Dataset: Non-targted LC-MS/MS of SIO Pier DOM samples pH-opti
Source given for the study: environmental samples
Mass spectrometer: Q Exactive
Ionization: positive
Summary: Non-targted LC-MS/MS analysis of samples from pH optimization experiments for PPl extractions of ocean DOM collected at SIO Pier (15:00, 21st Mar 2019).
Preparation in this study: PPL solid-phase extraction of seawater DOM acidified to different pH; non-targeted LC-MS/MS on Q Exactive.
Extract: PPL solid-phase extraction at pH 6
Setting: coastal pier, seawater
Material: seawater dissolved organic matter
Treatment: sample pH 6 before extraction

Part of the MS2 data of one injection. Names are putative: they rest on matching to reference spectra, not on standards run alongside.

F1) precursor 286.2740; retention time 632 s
81.070: 22 "C6H9+" / 83.086: 53 "C6H11+" / 95.086: 39 "C7H11+" / 97.101: 46 "C7H13+" / 109.101: 84 "C8H13+" / 111.117: 35 "C8H15+" / 121.101: 16 "C9H13+" / 123.117: 77 "C9H15+" / 127.112: 26 "C8H15O+" / 135.117: 17 "C10H15+" / 137.132: 37 "C10H17+" / 149.133: 19 "C11H17+" / 163.148: 21 / 177.163: 15 / 191.179: 26 "C14H23+ (C3H13NO2 lost)" / 233.227: 27 "C17H29+ (2 H2O + NH3 lost)" / 268.300: 22 / 269.247: 100 "C17H33O2+ (NH3 lost)"
Call: Ion C17H36NO2+, likely [M+NH4]+ of C17H32O2; structure open. Confidence 0.94.

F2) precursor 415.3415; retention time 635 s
81.070: 54 "C6H9+" / 83.086: 14 "C6H11+" / 95.085: 30 "C7H11+" / 97.101: 15 "C7H13+" / 99.080: 54 "C6H11O+" / 107.085: 10 "C8H11+" / 109.101: 24 "C8H13+" / 117.091: 29 "C6H13O2+" / 121.101: 16 "C9H13+" / 123.117: 14 "C9H15+" / 133.101: 11 "C10H13+" / 135.101: 17 "C6H15O3+" / 147.117: 10 "C11H15+" / 161.132: 15 "C12H17+" / 163.148: 9 "C12H19+" / 245.226: 38 / 263.237: 36 / 379.321: 100 "C24H43O3+ (2 H2O lost)"
Call: Ion C24H47O5+, likely [M+H]+ of C24H46O5; structure open. Likely class: Fatty Acyls. Confidence 0.99.
Structure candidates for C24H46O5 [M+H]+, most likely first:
- 2,2-bis(hydroxymethyl)butyl (Z)-12-hydroxyoctadec-9-enoate, CCCCCCC(O)CC=CCCCCCCCC(=O)OCC(CC)(CO)CO 0.39
- other 0.61

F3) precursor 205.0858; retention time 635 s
113.964: 12 / 121.101: 12 "C9H13+ (C3O3 lost)" / 123.117: 6 / 135.117: 5 / 149.023: 100 "C8H5O3+ (C4H8 lost)" / 149.132: 6 / 154.990: 7
Call: Composition C12H13O3+; not identified further. Confidence 0.98.

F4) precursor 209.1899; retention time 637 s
81.070: 2 "C6H9+" / 83.049: 2 "C5H7O+" / 83.086: 3 "C6H11+" / 85.029: 1 / 93.070: 3 "C7H9+" / 95.085: 3 "C7H11+" / 97.065: 10 "C6H9O+" / 97.101: 1 "C7H13+" / 107.086: 3 "C8H11+" / 109.101: 3 "C8H13+" / 111.080: 9 "C7H11O+ (C7H14 lost)" / 121.101: 4 "C9H13+ (C5H12O lost)" / 125.096: 9 "C8H13O+ (C6H12 lost)" / 135.117: 2 "C10H15+ (C4H10O lost)" / 139.112: 14 "C9H15O+ (C5H10 lost)" / 153.127: 4 "C10H17O+ (C4H8 lost)" / 191.179: 2 "C14H23+ (H2O lost)" / 209.190: 100 "precursor"
Call: Composition C14H25O+; not identified further. Confidence 1.00.

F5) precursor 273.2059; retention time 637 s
81.070: 10 "C6H9+" / 83.086: 23 "C6H11+" / 85.101: 15 "C6H13+" / 87.026: 8 / 95.085: 8 "C7H11+" / 97.101: 37 "C7H13+" / 107.085: 12 "C8H11+" / 111.117: 9 "C8H15+" / 121.101: 8 "C9H13+" / 125.096: 32 "C8H13O+" / 135.117: 7 "C10H15+" / 149.132: 8 "C11H17+" / 171.102: 25 "C9H15O3+" / 189.112: 100 "C9H17O4+ (C6H12 lost)" / 219.211: 6 / 227.180: 6 / 231.158: 11 "C12H23O4+ (C3H6 lost)" / 255.174: 83
Call: Ion C15H29O4+, likely [M+H]+ of C15H28O4; structure open. Likely class: Fatty Acyls. Confidence 0.99.
Structure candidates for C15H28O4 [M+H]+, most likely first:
- dipropan-2-yl nonanedioate, CC(C)OC(=O)CCCCCCCC(=O)OC(C)C 0.22
- other 0.78

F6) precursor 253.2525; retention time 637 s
81.070: 65 "C6H9+" / 83.086: 55 "C6H11+" / 85.065: 33 "C5H9O+" / 85.101: 8 "C6H13+" / 95.085: 100 "C7H11+" / 97.101: 64 "C7H13+" / 99.080: 5 "C6H11O+" / 109.101: 97 "C8H13+" / 111.117: 23 "C8H15+" / 113.096: 6 "C7H13O+" / 123.117: 55 "C9H15+" / 125.132: 8 "C9H17+" / 137.132: 23 "C10H17+" / 151.148: 14 "C11H19+" / 165.164: 12 "C12H21+ (C5H12O lost)" / 179.179: 7 "C13H23+ (C4H10O lost)" / 235.242: 30 "C17H31+ (H2O lost)" / 253.252: 38 "precursor"
Call: Level 3: related to the [M+H-H2O]+ ion of Ambroxdiol, CC1(C)CCCC2(C)C1CCC(C)(O)C2CCO, with +CH4 (+16.0313 Da). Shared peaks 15, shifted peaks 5. That gives C17H33O+. The link is tentative.

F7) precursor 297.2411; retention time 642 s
81.070: 16 "C6H9+" / 83.086: 10 "C6H11+" / 93.070: 6 "C7H9+" / 95.049: 9 "C6H7O+" / 95.086: 18 "C7H11+" / 97.102: 6 "C7H13+" / 107.086: 6 "C8H11+" / 109.101: 14 "C8H13+" / 121.101: 10 "C9H13+" / 123.117: 10 "C9H15+" / 135.116: 8 "C10H15+" / 149.133: 6 "C11H17+" / 169.123: 6 "C10H17O2+" / 251.239: 5 / 256.266: 7 / 261.224: 6 / 279.232: 16 "C18H31O2+ (H2O lost)" / 297.242: 100 "precursor"
Call: Composition C18H33O3+; not identified further. Confidence 1.00.

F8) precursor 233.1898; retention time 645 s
121.065: 18 "C8H9O+" / 175.112: 2 "C12H15O+ (C4H10 lost)" / 177.127: 46 "C12H17O+ (C4H8 lost)" / 217.159: 8 "C15H21O+ (CH4 lost)" / 233.190: 100 "precursor"
Call: Ion C16H25O+, likely [M+H]+ of C16H24O; structure open. Confidence 0.97.
Structure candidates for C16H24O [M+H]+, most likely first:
- 2,6-ditert-butyl-4-ethenylphenol, C=Cc1cc(C(C)(C)C)c(O)c(C(C)(C)C)c1 0.09
- 1-(3,5-ditert-butylphenyl)ethanone, CC(=O)c1cc(C(C)(C)C)cc(C(C)(C)C)c1 0.06
- other 0.85

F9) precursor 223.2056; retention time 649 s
81.070: 9 "C6H9+" / 85.101: 10 "C6H13+" / 93.070: 3 "C7H9+" / 95.085: 16 "C7H11+" / 97.065: 4 "C6H9O+" / 107.085: 7 "C8H11+" / 109.101: 20 "C8H13+" / 111.080: 6 "C7H11O+" / 113.096: 11 "C7H13O+" / 121.101: 12 "C9H13+" / 125.096: 5 "C8H13O+ (C7H14 lost)" / 129.127: 6 "C8H17O+ (C7H10 lost)" / 135.117: 5 "C10H15+ (C5H12O lost)" / 165.164: 5 "C12H21+ (C3H6O lost)" / 167.143: 14 "C11H19O+ (C4H8 lost)" / 179.179: 3 "C13H23+ (C2H4O lost)" / 205.195: 9 "C15H25+ (H2O lost)" / 223.206: 100 "precursor"
Call: Ion C15H27O+, likely [M+H]+ of C15H26O; structure open. Confidence 0.74.

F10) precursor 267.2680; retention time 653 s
81.070: 66 "C6H9+" / 83.086: 52 "C6H11+" / 85.065: 10 "C5H9O+" / 85.101: 16 "C6H13+" / 95.085: 100 "C7H11+" / 97.101: 59 "C7H13+" / 98.984: 18 / 99.080: 9 "C6H11O+" / 109.101: 84 "C8H13+" / 111.117: 22 "C8H15+" / 123.117: 49 "C9H15+" / 137.132: 23 "C10H17+" / 151.148: 17 "C11H19+" / 165.164: 10 "C12H21+" / 226.215: 13 / 249.222: 15 / 249.258: 25 "C18H33+ (H2O lost)" / 267.269: 24 "precursor"
Call: Composition C18H35O+; not identified further. Confidence 1.00.

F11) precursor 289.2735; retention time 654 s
85.101: 100 "C6H13+" / 89.060: 47 / 99.117: 7 "C7H15+" / 107.070: 53 "C4H11O3+" / 130.087: 5
Call: Ion C17H37O3+, likely [M+H]+ of C17H36O3; structure open. Confidence 0.98.
Structure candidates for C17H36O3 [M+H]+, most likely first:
- 2-(2-tridecoxyethoxy)ethanol, CCCCCCCCCCCCCOCCOCCO 0.10
- other 0.90

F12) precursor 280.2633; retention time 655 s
81.070: 97 "C6H9+" / 83.086: 52 "C6H11+" / 93.070: 21 "C7H9+" / 95.085: 100 "C7H11+" / 97.101: 41 "C7H13+" / 107.085: 23 "C8H11+" / 109.101: 73 "C8H13+" / 119.086: 23 "C9H11+" / 121.101: 33 "C9H13+" / 123.117: 37 "C9H15+" / 133.101: 35 "C10H13+" / 135.117: 23 "C10H15+" / 147.117: 26 "C11H15+" / 149.132: 23 "C11H17+" / 161.132: 25 / 245.226: 68 "C18H29+ (H2O + NH3 lost)" / 263.237: 81 "C18H31O+ (NH3 lost)" / 280.263: 44 "precursor"
Call: Composition C18H34NO+; not identified further. Likely class: Fatty Acyls. Confidence 0.99.

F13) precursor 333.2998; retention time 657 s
85.101: 37 "C6H13+" / 89.060: 100 / 107.070: 6 "C4H11O3+" / 130.086: 9 / 133.086: 19 / 149.133: 4 "C11H17+" / 151.096: 72 "C6H15O4+" / 315.232: 7
Call: Composition C19H41O4+; not identified further. Likely class: Organooxygen compounds. Confidence 1.00.

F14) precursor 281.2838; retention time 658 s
81.070: 66 "C6H9+" / 83.086: 83 "C6H11+" / 85.065: 35 "C5H9O+" / 85.101: 43 "C6H13+" / 95.085: 100 "C7H11+" / 97.101: 86 "C7H13+" / 109.101: 82 "C8H13+" / 111.117: 46 "C8H15+" / 113.096: 17 "C7H13O+" / 123.117: 64 "C9H15+" / 125.132: 17 "C9H17+" / 137.132: 43 "C10H17+" / 151.148: 23 "C11H19+" / 165.164: 13 "C12H21+" / 179.180: 9 "C13H23+" / 263.238: 9 / 263.273: 54 "C19H35+ (H2O lost)" / 281.284: 75 "precursor"
Call: Composition C19H37O+; not identified further. Confidence 1.00.

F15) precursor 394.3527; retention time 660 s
85.101: 23 "C6H13+" / 89.060: 97 / 107.070: 9 "C4H11O3+" / 110.097: 6 / 130.086: 6 / 133.086: 60 / 151.096: 11 "C6H15O4+" / 177.112: 15 / 195.122: 100 "C8H19O5+" / 377.326: 31 "C21H45O5+ (NH3 lost)"
Call: Ion C21H48NO5+, likely [M+NH4]+ of C21H44O5; structure open. Confidence 0.95.
Structure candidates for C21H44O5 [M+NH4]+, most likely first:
- 2-[2-[2-(2-tridecoxyethoxy)ethoxy]ethoxy]ethanol, CCCCCCCCCCCCCOCCOCCOCCOCCO 0.13
- 2-[2-[2-(2-tridecan-7-yloxyethoxy)ethoxy]ethoxy]ethanol, CCCCCCC(CCCCCC)OCCOCCOCCOCCO 0.06
- CCCCCCCCCCCC(C)OCCOCCOCCOCCO (in silico) 0.04
- other 0.77

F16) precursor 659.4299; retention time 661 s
105.070: 7 "C8H9+" / 107.085: 9 "C8H11+" / 109.101: 100 "C8H13+" / 119.085: 15 "C9H11+" / 121.101: 9 "C9H13+" / 133.101: 9 "C10H13+" / 135.080: 13 "C9H11O+" / 143.085: 9 "C11H11+" / 145.101: 10 "C11H13+" / 147.080: 13 "C10H11O+" / 149.096: 12 "C10H13O+" / 157.101: 12 "C12H13+" / 159.081: 7 "C11H11O+" / 161.096: 8 "C11H13O+" / 171.117: 8 "C13H15+" / 195.116: 9 "C15H15+" / 197.132: 8 "C15H17+" / 213.127: 7 "C15H17O+"
Call: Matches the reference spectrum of Fucoxanthin. Formula C42H58O6, ion [M+H]+, structure CC(=O)OC1CC(C)(C)C(=C=CC(C)=CC=CC(C)=CC=CC=C(C)C=CC=C(C)C(=O)CC23OC2(C)CC(O)CC3(C)C)C(C)(O)C1. (Lipids and lipid-like molecules / Prenol lipids)

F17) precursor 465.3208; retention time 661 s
81.070: 33 "C6H9+" / 83.049: 50 "C5H7O+" / 89.060: 71 / 93.070: 26 "C7H9+" / 95.085: 40 "C7H11+" / 107.085: 25 "C8H11+" / 109.101: 26 "C8H13+" / 121.101: 32 "C9H13+" / 125.060: 100 "C7H9O2+" / 133.086: 40 / 133.101: 27 "C10H13+" / 135.116: 52 "C10H15+" / 143.070: 53 "C7H11O3+" / 145.101: 26 "C11H13+" / 147.116: 21 "C11H15+" / 173.132: 26 "C13H17+" / 175.147: 22 "C13H19+" / 185.133: 22 "C14H17+"
Call: Composition C27H45O6+; not identified further. Confidence 0.94.

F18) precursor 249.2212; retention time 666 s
81.070: 10 "C6H9+" / 83.086: 4 "C6H11+" / 85.101: 4 "C6H13+" / 95.086: 13 "C7H11+" / 107.085: 4 "C8H11+" / 109.065: 5 "C7H9O+" / 109.101: 13 "C8H13+" / 121.101: 4 "C9H13+" / 123.080: 5 "C8H11O+" / 123.117: 7 "C9H15+" / 135.116: 5 "C10H15+" / 137.096: 6 "C9H13O+" / 137.132: 4 "C10H17+" / 151.111: 13 "C10H15O+ (C7H14 lost)" / 165.128: 5 "C11H17O+ (C6H12 lost)" / 179.143: 3 "C12H19O+ (C5H10 lost)" / 207.174: 8 "C14H23O+ (C3H6 lost)" / 249.221: 100 "precursor"
Call: Composition C17H29O+; not identified further. Confidence 1.00.

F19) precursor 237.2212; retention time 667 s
81.070: 11 "C6H9+" / 83.086: 4 "C6H11+" / 93.070: 4 "C7H9+" / 95.085: 35 "C7H11+" / 97.065: 3 "C6H9O+" / 97.101: 2 "C7H13+" / 107.085: 8 "C8H11+" / 109.101: 4 "C8H13+" / 111.080: 7 "C7H11O+" / 121.101: 5 "C9H13+" / 123.117: 6 "C9H15+" / 125.096: 2 "C8H13O+" / 135.117: 2 "C10H15+" / 139.112: 4 "C9H15O+ (C7H14 lost)" / 141.127: 15 "C9H17O+ (C7H12 lost)" / 195.174: 2 "C13H23O+ (C3H6 lost)" / 219.210: 2 "C16H27+ (H2O lost)" / 237.221: 100 "precursor"
Call: Composition C16H29O+; not identified further. Confidence 1.00.

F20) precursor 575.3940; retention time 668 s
81.070: 13 "C6H9+" / 83.086: 100 "C6H11+" / 95.085: 18 "C7H11+" / 97.101: 14 "C7H13+" / 133.101: 12 "C10H13+" / 139.148: 9 "C10H19+" / 145.102: 12 "C11H13+" / 147.117: 12 "C11H15+" / 185.132: 14 "C14H17+" / 239.179: 9 "C18H23+" / 269.190: 11 "C19H25O+" / 287.200: 10 "C19H27O2+" / 329.248: 11 "C22H33O2+" / 379.335: 26 "C28H43+" / 407.329: 30 "C29H43O+" / 425.339: 40 / 443.351: 11 "C29H47O3+" / 575.401: 26
Call: Composition C34H55O7+; not identified further. Likely class: Steroids and steroid derivatives. Confidence 0.98.

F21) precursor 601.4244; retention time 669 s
81.070: 36 "C6H9+" / 93.070: 36 "C7H9+" / 95.085: 34 "C7H11+" / 105.070: 50 "C8H9+" / 107.085: 45 "C8H11+" / 109.101: 47 "C8H13+" / 119.085: 100 "C9H11+" / 121.101: 58 "C9H13+" / 131.085: 34 "C10H11+" / 133.101: 62 "C10H13+" / 135.080: 52 "C9H11O+" / 143.086: 38 "C11H11+" / 145.101: 81 "C11H13+" / 147.080: 73 "C10H11O+" / 147.116: 32 "C11H15+" / 157.101: 46 "C12H13+" / 159.117: 33 "C12H15+" / 161.096: 45 "C11H13O+"
Call: Composition C40H57O4+; not identified further. Confidence 1.00.

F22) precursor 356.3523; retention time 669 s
81.070: 15 "C6H9+" / 83.086: 27 "C6H11+" / 85.101: 9 "C6H13+" / 95.085: 20 "C7H11+" / 97.101: 32 "C7H13+" / 100.075: 10 "C5H10NO+" / 107.085: 8 "C8H11+" / 109.101: 13 "C8H13+" / 111.080: 7 "C7H11O+" / 111.117: 13 "C8H15+" / 121.101: 13 "C9H13+" / 123.117: 7 "C9H15+" / 128.107: 7 "C7H14NO+" / 135.116: 13 "C10H15+" / 149.132: 9 "C11H17+" / 303.304: 18 "C22H39+ (2 H2O + NH3 lost)" / 321.315: 30 "C22H41O+ (H2O + NH3 lost)" / 338.341: 100 "C22H44NO+ (H2O lost)"
Call: Composition C22H46NO2+; not identified further. Confidence 1.00.

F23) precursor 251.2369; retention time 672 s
81.070: 10 "C6H9+" / 83.086: 6 "C6H11+" / 95.085: 11 "C7H11+" / 97.065: 3 "C6H9O+" / 97.101: 4 "C7H13+" / 107.086: 5 "C8H11+" / 109.101: 13 "C8H13+" / 111.080: 5 "C7H11O+" / 121.101: 8 "C9H13+" / 123.117: 4 "C9H15+" / 125.096: 4 "C8H13O+" / 135.117: 4 "C10H15+" / 141.127: 5 "C9H17O+" / 167.143: 3 "C11H19O+ (C6H12 lost)" / 193.195: 3 "C14H25+ (C3H6O lost)" / 195.174: 10 "C13H23O+ (C4H8 lost)" / 233.227: 5 "C17H29+ (H2O lost)" / 251.237: 100 "precursor"
Call: Ion C17H31O+, likely [M+H]+ of C17H30O; structure open. Confidence 0.91.
Structure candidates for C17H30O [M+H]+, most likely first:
- 5,5-dimethyl-3-nonylcyclohex-2-en-1-one, CCCCCCCCCC1=CC(=O)CC(C)(C)C1 0.26
- other 0.74

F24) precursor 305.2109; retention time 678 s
79.054: 44 "C6H7+" / 81.070: 37 "C6H9+" / 91.054: 32 "C7H7+" / 93.070: 55 "C7H9+" / 95.085: 40 "C7H11+" / 105.070: 27 "C8H9+" / 107.086: 28 "C8H11+" / 109.101: 14 "C8H13+" / 117.070: 9 "C9H9+" / 119.085: 28 "C9H11+" / 121.101: 26 "C9H13+" / 129.070: 11 "C10H9+" / 131.085: 12 "C10H11+" / 133.101: 24 "C10H13+" / 135.117: 10 "C10H15+" / 147.080: 10 "C10H11O+" / 147.116: 18 "C11H15+" / 305.211: 100 "precursor"
Call: Composition C19H29O3+; not identified further. Confidence 0.99.

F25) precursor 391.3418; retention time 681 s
85.101: 18 "C6H13+" / 89.060: 100 / 107.070: 7 "C4H11O3+" / 130.087: 5 / 133.086: 42 / 149.023: 23 / 151.097: 9 "C6H15O4+" / 195.123: 29 "C8H19O5+" / 391.341: 18 "precursor"
Call: Composition C22H47O5+; not identified further. Likely class: Organooxygen compounds. Confidence 1.00.

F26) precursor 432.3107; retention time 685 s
93.070: 8 "C7H9+" / 95.049: 10 "C6H7O+" / 95.085: 9 "C7H11+" / 98.096: 10 "C6H12N+" / 99.080: 8 "C6H11O+" / 107.085: 9 "C8H11+" / 109.101: 21 "C8H13+" / 113.060: 8 "C6H9O2+" / 119.085: 11 "C9H11+" / 121.101: 15 "C9H13+" / 133.101: 10 "C10H13+" / 147.080: 10 "C10H11O+" / 149.132: 20 "C11H17+" / 151.112: 10 "C10H15O+" / 192.138: 10 "C12H18NO+" / 396.290: 26 "C26H38NO2+ (2 H2O lost)" / 414.300: 100 "C26H40NO3+ (H2O lost)" / 432.310: 59 "precursor"
Call: Composition C26H42NO4+; not identified further. Confidence 1.00.

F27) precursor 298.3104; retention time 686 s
88.076: 2 "C4H10NO+" / 96.117: 1 / 143.950: 1 / 158.191: 3 "C10H24N+" / 186.222: 3 "C12H28N+" / 228.232: 14 "C14H30NO+ (C5H10 lost)" / 240.949: 1 / 257.267: 6 / 298.310: 100 "precursor"
Call: Ion C19H40NO+, likely [M+H]+ of C19H39NO; structure open. Confidence 0.95.
Structure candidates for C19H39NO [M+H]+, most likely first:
- amylamine-C14:0, CCCCCCCCCCCCCC(=O)NCCCCC 0.14
- other 0.86

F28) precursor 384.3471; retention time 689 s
81.070: 15 "C6H9+" / 83.086: 20 "C6H11+" / 85.101: 6 "C6H13+" / 95.085: 14 "C7H11+" / 97.065: 8 "C6H9O+" / 97.101: 21 "C7H13+" / 100.076: 5 "C5H10NO+" / 109.101: 11 "C8H13+" / 111.117: 13 "C8H15+" / 114.091: 8 "C6H12NO+" / 121.101: 9 "C9H13+" / 123.117: 6 "C9H15+" / 128.106: 5 "C7H14NO+" / 135.116: 13 "C10H15+" / 149.133: 10 "C11H17+" / 303.304: 20 "C22H39+ (CH7NO3 lost)" / 321.315: 29 "C22H41O+ (CH5NO2 lost)" / 338.341: 100 "C22H44NO+ (CH2O2 lost)"
Call: Ion C23H46NO3+, likely [M+H]+ of C23H45NO3; structure open. Confidence 0.98.
Structure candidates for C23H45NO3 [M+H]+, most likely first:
- 23-amino-23-oxotricosanoic acid, NC(=O)CCCCCCCCCCCCCCCCCCCCCC(=O)O 0.14
- other 0.86

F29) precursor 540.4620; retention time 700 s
76.039: 85 "C2H6NO2+" / 81.070: 13 "C6H9+" / 83.086: 11 "C6H11+" / 85.101: 5 "C6H13+" / 93.070: 7 "C7H9+" / 95.086: 13 "C7H11+" / 97.101: 15 "C7H13+" / 107.085: 7 "C8H11+" / 109.101: 15 "C8H13+" / 121.101: 12 "C9H13+" / 123.116: 12 "C9H15+" / 135.116: 21 "C10H15+" / 149.132: 19 "C11H17+" / 205.195: 13 "C15H25+" / 223.205: 12 "C15H27O+" / 270.242: 7 "C16H32NO2+" / 298.237: 100 "C17H32NO3+" / 316.247: 29 "C17H34NO4+"
Call: Composition C32H62NO5+; not identified further. Likely class: Carboxylic acids and derivatives. Confidence 1.00.
